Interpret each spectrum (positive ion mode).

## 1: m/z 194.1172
58.0656=15.3 C3H8N+ loss of C8H8O2
81.0697=5.3 C6H9+ loss of C5H7NO2
89.0598=46.3
93.0697=2.6 C7H9+ loss of C4H7NO2
107.0700=2.9
107.0853=5.9 C8H11+ loss of C3H5NO2
109.9585=3.2
133.0857=9.8
135.0441=45.4 C8H7O2+ loss of C3H9N
135.1170=2.9 C10H15+ loss of CHNO2
136.0872=2.5
142.9782=2.1
149.0599=3.1 C9H9O2+ loss of C2H7N
161.0603=2.2
163.0385=2.5
170.9723=5.3
177.0905=2.6 C11H13O2+ loss of NH3
194.1175=100.0 precursor
Which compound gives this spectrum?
Composition C11H16NO2+; not identified further. It comes off at 2.6 min.
Structure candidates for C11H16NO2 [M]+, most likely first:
(4-carboxyphenyl)methyl-trimethylazanium, C[N+](C)(C)Cc1ccc(C(=O)O)cc1 (15%)
not listed (85%)

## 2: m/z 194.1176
58.0656=13.5 C3H8N+ loss of C8H8O2
59.0496=2.7 C3H7O+ loss of C8H9NO
89.0598=43.0
93.0698=3.0 C7H9+ loss of C4H7NO2
105.0695=2.7 C8H9+ loss of C3H7NO2
107.0853=6.0 C8H11+ loss of C3H5NO2
121.0648=2.7 C8H9O+ loss of C3H7NO
121.1013=9.8 C9H13+ loss of C2H3NO2
133.0862=10.8
135.0440=46.7 C8H7O2+ loss of C3H9N
135.1165=5.7 C10H15+ loss of CHNO2
137.0961=7.1 C9H13O+ loss of C2H3NO
149.0595=8.1 C9H9O2+ loss of C2H7N
149.0957=5.2 C10H13O+ loss of CH3NO
170.9728=5.8
177.0906=6.7 C11H13O2+ loss of NH3
177.1639=3.0
194.1174=100.0 precursor
Best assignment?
Composition C11H16NO2+; not identified further. It comes off at 2.7 min.
Structure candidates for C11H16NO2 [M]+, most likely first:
(4-carboxyphenyl)methyl-trimethylazanium, C[N+](C)(C)Cc1ccc(C(=O)O)cc1 (15%)
not listed (85%)

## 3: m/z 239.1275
59.0496=46.0 C3H7O+ loss of C10H12O3
73.0287=14.3 C3H5O2+ loss of C10H14O2
84.9597=5.3
87.0440=5.1 C4H7O2+ loss of C9H12O2
89.0597=67.9 C4H9O2+ loss of C9H10O2
105.0335=100.0 C7H5O+ loss of C6H14O3
106.0375=4.1
123.0800=6.9 C8H11O+ loss of C5H8O3
133.0858=24.9 C6H13O3+ loss of C7H6O
142.1234=3.7
149.0596=4.7 C9H9O2+ loss of C4H10O2
163.0753=92.5 C10H11O2+ loss of C3H8O2
174.9911=3.5
193.0003=5.0
195.1224=8.4
207.8931=3.4
221.1176=4.6 C13H17O3+ loss of H2O
239.1259=17.6 precursor
Which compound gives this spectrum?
C13H19O4+; most likely C13H18O4 as [M+H]+. No structure assigned. It comes off at 2.8 min.
Structure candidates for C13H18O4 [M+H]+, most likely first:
2-[2-(2-methoxyethoxy)ethoxy]-1-phenylethanone, COCCOCCOCC(=O)c1ccccc1 (14%)
1-(2-hydroxypropoxy)propan-2-yl benzoate, CC(O)COCC(C)OC(=O)c1ccccc1 (9%)
not listed (77%)

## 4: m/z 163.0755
80.9452=2.4
82.0140=1.2
84.9598=6.5
95.0490=2.6
100.0243=11.3
102.9703=1.1
105.0336=100.0 C7H5O+ loss of C3H6O
106.0370=8.1
116.9661=4.4
117.0698=5.0 C9H9+ loss of CH2O2
118.0350=2.6
139.9822=15.4
140.0301=4.0
145.0649=7.1 C10H9O+ loss of H2O
146.0689=1.2
163.0755=30.1 precursor
Annotation?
Composition C10H11O2+; not identified further. May be an in-source fragment. It comes off at 2.9 min.

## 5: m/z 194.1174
58.0656=15.8 C3H8N+ loss of C8H8O2
59.0497=2.7 C3H7O+ loss of C8H9NO
87.0442=2.5 C4H7O2+ loss of C7H9N
89.0598=35.6
93.0699=2.1 C7H9+ loss of C4H7NO2
95.0493=2.1 C6H7O+ loss of C5H9NO
95.0856=2.3 C7H11+ loss of C4H5NO2
107.0490=2.1 C7H7O+ loss of C4H9NO
107.0856=2.3 C8H11+ loss of C3H5NO2
129.9792=2.1
133.0859=7.1
135.0441=47.9 C8H7O2+ loss of C3H9N
135.0805=2.0 C9H11O+ loss of C2H5NO
135.1165=2.8 C10H15+ loss of CHNO2
136.0474=5.1
149.0601=2.3 C9H9O2+ loss of C2H7N
153.0544=2.0
194.1174=100.0 precursor
Annotation?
Composition C11H16NO2+; not identified further. It comes off at 2.9 min.
Structure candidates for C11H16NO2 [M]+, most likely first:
(4-carboxyphenyl)methyl-trimethylazanium, C[N+](C)(C)Cc1ccc(C(=O)O)cc1 (15%)
not listed (85%)

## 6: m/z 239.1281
57.0339=1.4
59.0496=28.2 C3H7O+ loss of C10H12O3
60.0529=1.3
73.0288=4.3 C3H5O2+ loss of C10H14O2
87.0442=1.2
89.0599=18.9 C4H9O2+ loss of C9H10O2
90.9768=1.9
105.0335=100.0 C7H5O+ loss of C6H14O3
106.0369=6.7
119.0858=1.4
123.0802=2.3
133.0858=7.8 C6H13O3+ loss of C7H6O
135.1351=1.3
149.0596=2.2
163.0754=84.9 C10H11O2+ loss of C3H8O2
164.0788=7.9
177.1109=1.5
195.1221=4.2
What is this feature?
C13H19O4+; most likely C13H18O4 as [M+H]+. No structure assigned. It comes off at 3.0 min.
Structure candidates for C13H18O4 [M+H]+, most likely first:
2-[2-(2-methoxyethoxy)ethoxy]-1-phenylethanone, COCCOCCOCC(=O)c1ccccc1 (14%)
1-(2-hydroxypropoxy)propan-2-yl benzoate, CC(O)COCC(C)OC(=O)c1ccccc1 (9%)
not listed (77%)

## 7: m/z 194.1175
58.0656=18.8 C3H8N+ loss of C8H8O2
87.0441=2.1
89.0598=39.0
93.0699=2.6 C7H9+ loss of C4H7NO2
105.0698=2.3
107.0492=5.9 C7H7O+ loss of C4H9NO
107.0854=2.1
109.9586=2.5
111.9683=2.5
129.0202=2.5
133.0862=9.9
135.0441=58.9 C8H7O2+ loss of C3H9N
135.1167=6.1 C10H15+ loss of CHNO2
136.0477=5.4
149.0596=5.8 C9H9O2+ loss of C2H7N
163.0752=3.0 C10H11O2+ loss of CH5N
170.9725=2.4
194.1174=100.0 precursor
What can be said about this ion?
Composition C11H16NO2+; not identified further. It comes off at 3.1 min.
Structure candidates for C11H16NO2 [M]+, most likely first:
(4-carboxyphenyl)methyl-trimethylazanium, C[N+](C)(C)Cc1ccc(C(=O)O)cc1 (15%)
not listed (85%)

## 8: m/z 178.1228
58.0656=20.4 C3H8N+ loss of C8H8O
59.0496=0.6
59.0689=0.5
59.0735=2.1
73.0287=4.1
88.0216=2.5
91.0543=10.0 C7H7+ loss of C4H9NO
105.0336=6.2 C7H5O+ loss of C4H11N
119.0492=42.5 C8H7O+ loss of C3H9N
120.0524=3.7
128.9510=0.7
147.0438=0.7
149.0127=0.6
149.0237=0.8
155.9747=2.3
159.0805=0.6
172.9525=0.7
178.1227=100.0 precursor
Identity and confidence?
Composition C11H16NO+; not identified further. Class: Benzene and substituted derivatives. It comes off at 3.2 min.
Structure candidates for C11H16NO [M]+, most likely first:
(3-formylphenyl)methyl-trimethylazanium, C[N+](C)(C)Cc1cccc(C=O)c1 (34%)
(2-formylphenyl)methyl-trimethylazanium, C[N+](C)(C)Cc1ccccc1C=O (27%)
trimethyl(phenacyl)azanium, C[N+](C)(C)CC(=O)c1ccccc1 (16%)
(4-formylphenyl)methyl-trimethylazanium, C[N+](C)(C)Cc1ccc(C=O)cc1 (4%)
not listed (19%)

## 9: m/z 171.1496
55.0547=14.0 C4H7+ loss of C5H12N2O
69.0702=9.2 C5H9+ loss of C4H10N2O
72.0448=48.1 C3H6NO+ loss of C6H13N
83.0857=18.5 C6H11+ loss of C3H8N2O
88.9527=88.1
89.0711=69.1 C3H9N2O+ loss of C6H10
89.9400=11.5
100.1122=100.0 C6H14N+ loss of C3H5NO
106.9635=17.0
113.1073=16.8 C6H13N2+ loss of C3H6O
125.9610=8.8
128.9512=13.1
130.0611=82.3
130.9665=22.6
142.1467=77.9
146.9617=9.3
148.9771=58.9
171.1494=96.9 precursor
Which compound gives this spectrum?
C9H19N2O+; most likely C9H18N2O as [M+H]+. No structure assigned. It comes off at 3.2 min.

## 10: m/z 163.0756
82.0139=1.5
84.9600=6.1
100.0244=13.7
105.0336=100.0 C7H5O+ loss of C3H6O
106.0371=10.5
116.9663=3.4
118.0349=3.3
122.0712=1.0
131.0490=1.1
139.9822=11.6
140.0299=4.8
163.0756=31.7 precursor
What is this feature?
Composition C10H11O2+; not identified further. It comes off at 3.2 min.
Structure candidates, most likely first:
3-hydroxypropyl benzoate, O=C(OCCCO)c1ccccc1 as [M+H-H2O]+ (5%)
Benzoylacetone, CC(=O)CC(=O)c1ccccc1 as [M+H]+ (5%)
Allyl benzoate, C=CCOC(=O)c1ccccc1 as [M+H]+ (4%)
not listed (86%)

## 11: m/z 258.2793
55.0548=4.1 C4H7+
57.0704=5.4 C4H9+
63.9404=3.0
69.0702=21.9 C5H9+ loss of C11H27NO
83.0857=20.8 C6H11+ loss of C10H25NO
85.1012=3.5
97.1012=16.1 C7H13+ loss of C9H23NO
102.9173=3.3
223.1685=4.4
240.2687=100.0 C16H34N+ loss of H2O
241.2725=22.5
245.7662=3.0
258.2796=16.9 precursor
Identity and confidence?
C16H36NO+; most likely C16H35NO as [M+H]+. No structure assigned. It comes off at 3.3 min.
Structure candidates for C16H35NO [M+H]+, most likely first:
1-aminohexadecan-2-ol, CCCCCCCCCCCCCCC(O)CN (22%)
CCCCCCCCCCCCC(O)CCCN (in silico) (3%)
not listed (75%)

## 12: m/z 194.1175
57.0703=2.4 C4H9+ loss of C7H7NO2
58.0657=18.0 C3H8N+ loss of C8H8O2
59.0496=2.1 C3H7O+ loss of C8H9NO
89.0598=29.5
95.0854=2.2 C7H11+ loss of C4H5NO2
107.0492=2.6 C7H7O+ loss of C4H9NO
107.0854=1.9
109.9590=1.9
133.0861=9.1
135.0440=47.9 C8H7O2+ loss of C3H9N
135.0805=2.5 C9H11O+ loss of C2H5NO
135.1168=2.1 C10H15+ loss of CHNO2
149.0594=5.2 C9H9O2+ loss of C2H7N
151.0971=2.0
163.0753=2.6 C10H11O2+ loss of CH5N
170.9581=1.9
170.9715=3.2
194.1173=100.0 precursor
What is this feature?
Composition C11H16NO2+; not identified further. It comes off at 3.3 min.
Structure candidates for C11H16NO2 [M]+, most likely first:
(4-carboxyphenyl)methyl-trimethylazanium, C[N+](C)(C)Cc1ccc(C(=O)O)cc1 (15%)
not listed (85%)

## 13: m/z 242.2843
54.0369=4.6
57.0704=28.6 C4H9+ loss of C12H27N
69.0702=4.4 C5H9+ loss of C11H27N
71.0858=20.8 C5H11+ loss of C11H25N
81.0702=7.6
81.9621=5.8
83.0851=5.8 C6H11+ loss of C10H25N
109.1016=6.1
123.0807=9.3
130.0078=5.8
131.9749=4.7
163.0763=5.4
187.0963=5.9
242.2840=100.0 precursor
What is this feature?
Composition C16H36N+; not identified further. It comes off at 3.3 min.
Structure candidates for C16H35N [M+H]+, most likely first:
Hexadecylamine, CCCCCCCCCCCCCCCCN (11%)
not listed (89%)

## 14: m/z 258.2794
55.0548=6.0 C4H7+
57.0705=7.8 C4H9+
58.0657=5.6 C3H8N+
69.0704=22.2 C5H9+ loss of C11H27NO
71.0860=6.1 C5H11+ loss of C11H25NO
83.0858=18.2 C6H11+ loss of C10H25NO
88.9805=3.5
97.1014=15.8 C7H13+ loss of C9H23NO
188.8204=4.2
240.2687=100.0 C16H34N+ loss of H2O
241.2728=23.1
258.2790=35.1 precursor
What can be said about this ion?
C16H36NO+; most likely C16H35NO as [M+H]+. No structure assigned. It comes off at 3.5 min.
Structure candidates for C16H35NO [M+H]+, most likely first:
1-aminohexadecan-2-ol, CCCCCCCCCCCCCCC(O)CN (22%)
CCCCCCCCCCCCC(O)CCCN (in silico) (3%)
not listed (75%)

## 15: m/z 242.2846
55.0547=0.7
57.0704=25.0 C4H9+ loss of C12H27N
67.0547=0.9
69.0702=1.2 C5H9+ loss of C11H27N
71.0859=20.1 C5H11+ loss of C11H25N
81.0700=1.1
85.1013=1.8 C6H13+ loss of C10H23N
95.0855=1.3
99.0440=0.8
109.1013=1.0
113.8388=0.7
123.0807=1.1
130.1590=5.5 C8H20N+ loss of C8H16
197.0124=1.8
238.0618=0.8
242.2844=100.0 precursor
Best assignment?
Composition C16H36N+; not identified further. It comes off at 3.5 min.

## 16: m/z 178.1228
57.0339=0.8
58.0656=18.8 C3H8N+ loss of C8H8O
59.0496=0.5
59.0736=1.3
73.0287=3.6
88.0216=1.7
91.0543=8.7 C7H7+ loss of C4H9NO
105.0335=5.6 C7H5O+ loss of C4H11N
105.0698=0.5
119.0493=43.4 C8H7O+ loss of C3H9N
120.0525=3.2
128.9504=1.2
136.0874=0.6
149.0236=2.1
151.0758=0.6
155.9749=0.8
161.0598=0.5
178.1227=100.0 precursor
Best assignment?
Composition C11H16NO+; not identified further. It comes off at 3.6 min.
Structure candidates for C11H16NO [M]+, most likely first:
(3-formylphenyl)methyl-trimethylazanium, C[N+](C)(C)Cc1cccc(C=O)c1 (34%)
(2-formylphenyl)methyl-trimethylazanium, C[N+](C)(C)Cc1ccccc1C=O (27%)
trimethyl(phenacyl)azanium, C[N+](C)(C)CC(=O)c1ccccc1 (16%)
(4-formylphenyl)methyl-trimethylazanium, C[N+](C)(C)Cc1ccc(C=O)cc1 (4%)
not listed (19%)

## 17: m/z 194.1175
58.0656=13.3 C3H8N+ loss of C8H8O2
59.0495=2.5 C3H7O+ loss of C8H9NO
71.9523=2.0
81.0703=1.9 C6H9+ loss of C5H7NO2
87.0441=2.6 C4H7O2+ loss of C7H9N
89.0598=28.9
107.0491=2.4 C7H7O+ loss of C4H9NO
107.0857=2.1 C8H11+ loss of C3H5NO2
109.9586=1.9
130.0168=2.7
133.0857=7.6
135.0441=45.4 C8H7O2+ loss of C3H9N
135.0918=4.4
135.1169=4.7 C10H15+ loss of CHNO2
136.0481=2.2
136.0865=2.4
149.0603=2.0 C9H9O2+ loss of C2H7N
194.1174=100.0 precursor
What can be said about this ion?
Composition C11H16NO2+; not identified further. It comes off at 3.6 min.
Structure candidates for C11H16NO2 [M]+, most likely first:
(4-carboxyphenyl)methyl-trimethylazanium, C[N+](C)(C)Cc1ccc(C(=O)O)cc1 (15%)
not listed (85%)

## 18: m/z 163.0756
82.0140=2.6
84.9600=1.5
95.0492=2.6
100.0245=12.0
105.0336=100.0 C7H5O+ loss of C3H6O
106.0370=7.7
118.0349=3.6
122.0720=1.2
139.9820=5.7
140.0298=1.0
145.0649=1.3
163.0756=28.3 precursor
Annotation?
Composition C10H11O2+; not identified further. It comes off at 3.6 min.
Structure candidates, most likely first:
3-hydroxypropyl benzoate, O=C(OCCCO)c1ccccc1 as [M+H-H2O]+ (5%)
Benzoylacetone, CC(=O)CC(=O)c1ccccc1 as [M+H]+ (5%)
Allyl benzoate, C=CCOC(=O)c1ccccc1 as [M+H]+ (4%)
not listed (86%)

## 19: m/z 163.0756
82.0139=1.2
84.9600=1.2
95.0491=2.2
100.0243=9.5
105.0336=100.0 C7H5O+ loss of C3H6O
106.0367=6.6
118.0349=2.4
122.0714=2.2
123.0427=1.0
139.9819=4.7
145.0652=1.2
163.0756=28.7 precursor
What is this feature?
Composition C10H11O2+; not identified further. May be an in-source fragment. It comes off at 3.8 min.

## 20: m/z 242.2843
57.0704=31.8 C4H9+ loss of C12H27N
58.0737=1.1
69.0703=1.6 C5H9+ loss of C11H27N
71.0859=29.0 C5H11+ loss of C11H25N
72.0893=1.0
80.9482=0.9
81.0700=1.5
83.0495=0.7
85.1013=17.1 C6H13+ loss of C10H23N
95.0855=0.9
97.0215=0.7
242.2843=100.0 precursor
Annotation?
Composition C16H36N+; not identified further. Class: Organonitrogen compounds. It comes off at 3.9 min.

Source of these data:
Acquired on: Q Exactive
Study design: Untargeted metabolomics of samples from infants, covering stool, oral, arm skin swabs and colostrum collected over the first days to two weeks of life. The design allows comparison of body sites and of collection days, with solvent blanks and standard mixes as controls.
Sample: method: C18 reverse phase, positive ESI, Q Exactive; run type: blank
